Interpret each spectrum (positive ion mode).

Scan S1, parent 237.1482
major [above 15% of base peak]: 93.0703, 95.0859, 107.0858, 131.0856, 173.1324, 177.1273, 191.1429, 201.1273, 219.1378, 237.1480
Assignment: The ion is C14H21O3+. Observed at 7.6 min.
Annotated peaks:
237.1480 C14H21O3+ (precursor)
219.1378 C14H19O2+ loss of H2O
201.1273 C14H17O+ loss of 2 H2O
191.1429 C13H19O+ loss of CH2O2
177.1273 C12H17O+ loss of C2H4O2
173.1324 C13H17+ loss of CH2O2 + H2O
131.0856 C10H11+
107.0858 C8H11+
95.0859 C7H11+
93.0703 C7H9+

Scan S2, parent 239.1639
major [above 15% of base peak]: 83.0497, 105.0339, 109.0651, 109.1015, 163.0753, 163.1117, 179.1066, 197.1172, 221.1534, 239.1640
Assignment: Likely formula C14H22O3 ([M+H]+, ion C14H23O3+). Observed at 7.6 min.
Annotated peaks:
239.1640 C14H23O3+ (precursor)
221.1534 C14H21O2+ loss of H2O
197.1172 C11H17O3+ loss of C3H6
179.1066 C11H15O2+ loss of C3H8O
163.1117 C11H15O+ loss of C3H8O2
109.1015 C8H13+
109.0651 C7H9O+
105.0339 C7H5O+
83.0497 C5H7O+

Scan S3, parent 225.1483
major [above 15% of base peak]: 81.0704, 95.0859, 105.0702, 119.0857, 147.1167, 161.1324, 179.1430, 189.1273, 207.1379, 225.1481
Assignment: The ion is C13H21O3+. Observed at 7.6 min.
Annotated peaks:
225.1481 C13H21O3+ (precursor)
207.1379 C13H19O2+ loss of H2O
189.1273 C13H17O+ loss of 2 H2O
179.1430 C12H19O+ loss of CH2O2
161.1324 C12H17+ loss of CH2O2 + H2O
147.1167 C11H15+ loss of C2H6O3
119.0857 C9H11+
105.0702 C8H9+
95.0859 C7H11+
81.0704 C6H9+

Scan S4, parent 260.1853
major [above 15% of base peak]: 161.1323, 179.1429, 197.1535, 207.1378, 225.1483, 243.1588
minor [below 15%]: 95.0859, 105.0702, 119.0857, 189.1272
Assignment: Likely formula C13H22O4 ([M+NH4]+, ion C13H26NO4+). Observed at 7.6 min.
Annotated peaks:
243.1588 C13H23O4+ loss of NH3
225.1483 C13H21O3+ loss of H2O + NH3
207.1378 C13H19O2+ loss of 2 H2O + NH3
197.1535 C12H21O2+ loss of CH5NO2
189.1272 C13H17O+ loss of H9NO3
179.1429 C12H19O+ loss of CH7NO3
161.1323 C12H17+ loss of CH9NO4
119.0857 C9H11+
105.0702 C8H9+
95.0859 C7H11+

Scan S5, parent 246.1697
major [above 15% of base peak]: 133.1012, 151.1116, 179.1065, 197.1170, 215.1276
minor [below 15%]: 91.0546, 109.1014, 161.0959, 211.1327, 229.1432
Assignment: Likely formula C12H20O4 ([M+NH4]+, ion C12H24NO4+). Observed at 7.9 min.
Candidates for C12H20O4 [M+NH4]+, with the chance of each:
COC(=O)CCCCCCC1CCC(=O)O1 (in silico): 0.06
something else: 0.94
Annotated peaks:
229.1432 C12H21O4+ loss of NH3
215.1276 C11H19O4+ loss of CH5N
211.1327 C12H19O3+ loss of H2O + NH3
197.1170 C11H17O3+ loss of CH7NO
179.1065 C11H15O2+ loss of CH9NO2
161.0959 C11H13O+ loss of CH11NO3
151.1116 C10H15O+ loss of C2H9NO3
109.1014 C8H13+
91.0546 C7H7+

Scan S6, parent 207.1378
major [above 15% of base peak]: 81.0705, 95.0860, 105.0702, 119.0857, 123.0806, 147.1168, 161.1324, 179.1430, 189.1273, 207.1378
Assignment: The ion is C13H19O2+. Observed at 7.6 min.
Annotated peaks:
207.1378 C13H19O2+ (precursor)
189.1273 C13H17O+ loss of H2O
179.1430 C12H19O+ loss of CO
161.1324 C12H17+ loss of CH2O2
147.1168 C11H15+ loss of C2H4O2
119.0857 C9H11+ loss of C4H8O2
105.0702 C8H9+
95.0860 C7H11+
81.0705 C6H9+

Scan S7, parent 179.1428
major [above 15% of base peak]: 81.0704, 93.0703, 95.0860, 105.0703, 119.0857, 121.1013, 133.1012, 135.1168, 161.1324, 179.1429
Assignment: The ion is C12H19O+. Observed at 7.8 min.
Annotated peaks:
179.1429 C12H19O+ (precursor)
161.1324 C12H17+ loss of H2O
135.1168 C10H15+ loss of C2H4O
119.0857 C9H11+ loss of C3H8O
105.0703 C8H9+ loss of C4H10O
95.0860 C7H11+ loss of C5H8O
93.0703 C7H9+ loss of C5H10O
81.0704 C6H9+ loss of C6H10O

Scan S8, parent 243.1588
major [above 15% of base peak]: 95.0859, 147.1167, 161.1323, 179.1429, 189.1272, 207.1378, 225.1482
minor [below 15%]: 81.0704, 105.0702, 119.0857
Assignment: Likely formula C13H22O4 ([M+H]+, ion C13H23O4+). Observed at 7.9 min.
Annotated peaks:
225.1482 C13H21O3+ loss of H2O
207.1378 C13H19O2+ loss of 2 H2O
189.1272 C13H17O+ loss of 3 H2O
179.1429 C12H19O+ loss of CH2O2 + H2O
161.1323 C12H17+ loss of CH6O4
147.1167 C11H15+ loss of C2H8O4
119.0857 C9H11+
105.0702 C8H9+
95.0859 C7H11+
81.0704 C6H9+

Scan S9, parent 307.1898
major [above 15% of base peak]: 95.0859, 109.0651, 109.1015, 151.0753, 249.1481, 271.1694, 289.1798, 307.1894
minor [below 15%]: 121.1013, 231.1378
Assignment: The ion is C18H27O4+. Observed at 7.9 min.
Annotated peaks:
307.1894 C18H27O4+ (precursor)
289.1798 C18H25O3+ loss of H2O
271.1694 C18H23O2+ loss of 2 H2O
249.1481 C15H21O3+ loss of C3H6O
231.1378 C15H19O2+ loss of C3H8O2
151.0753 C9H11O2+
109.1015 C8H13+
109.0651 C7H9O+
95.0859 C7H11+

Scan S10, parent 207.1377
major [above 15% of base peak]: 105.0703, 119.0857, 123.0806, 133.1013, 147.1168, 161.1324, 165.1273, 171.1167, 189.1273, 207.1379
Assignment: The ion is C13H19O2+. Possibly formed in the source. Observed at 7.8 min.
Annotated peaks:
207.1379 C13H19O2+ (precursor)
189.1273 C13H17O+ loss of H2O
171.1167 C13H15+ loss of 2 H2O
165.1273 C11H17O+ loss of C2H2O
161.1324 C12H17+ loss of CH2O2
147.1168 C11H15+ loss of C2H4O2
119.0857 C9H11+ loss of C4H8O2
105.0703 C8H9+

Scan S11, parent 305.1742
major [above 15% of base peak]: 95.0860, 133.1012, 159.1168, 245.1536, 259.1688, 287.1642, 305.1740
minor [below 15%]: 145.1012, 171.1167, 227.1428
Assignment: The ion is C18H25O4+. Observed at 7.9 min.
Annotated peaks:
305.1740 C18H25O4+ (precursor)
287.1642 C18H23O3+ loss of H2O
245.1536 C16H21O2+ loss of C2H4O2
227.1428 C16H19O+ loss of C2H6O3
171.1167 C13H15+
159.1168 C12H15+
145.1012 C11H13+
95.0860 C7H11+

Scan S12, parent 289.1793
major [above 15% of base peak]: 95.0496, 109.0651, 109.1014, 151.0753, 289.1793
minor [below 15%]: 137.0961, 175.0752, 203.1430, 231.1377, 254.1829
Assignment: The ion is C18H25O3+. Observed at 7.8 min.
Annotated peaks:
289.1793 C18H25O3+ (precursor)
231.1377 C15H19O2+ loss of C3H6O
203.1430 C14H19O+ loss of C4H6O2
175.0752 C11H11O2+
151.0753 C9H11O2+
137.0961 C9H13O+
109.1014 C8H13+
109.0651 C7H9O+
95.0496 C6H7O+

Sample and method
Source given for the study: environmental samples
MS platform: Q Exactive
Dose: 0 ng
Setting: coastal seawater pier
Storage ph: 7
Time: 20 h
Material: seawater extracted on PPL resin
Treatment: xenobiotic mix spike
Study: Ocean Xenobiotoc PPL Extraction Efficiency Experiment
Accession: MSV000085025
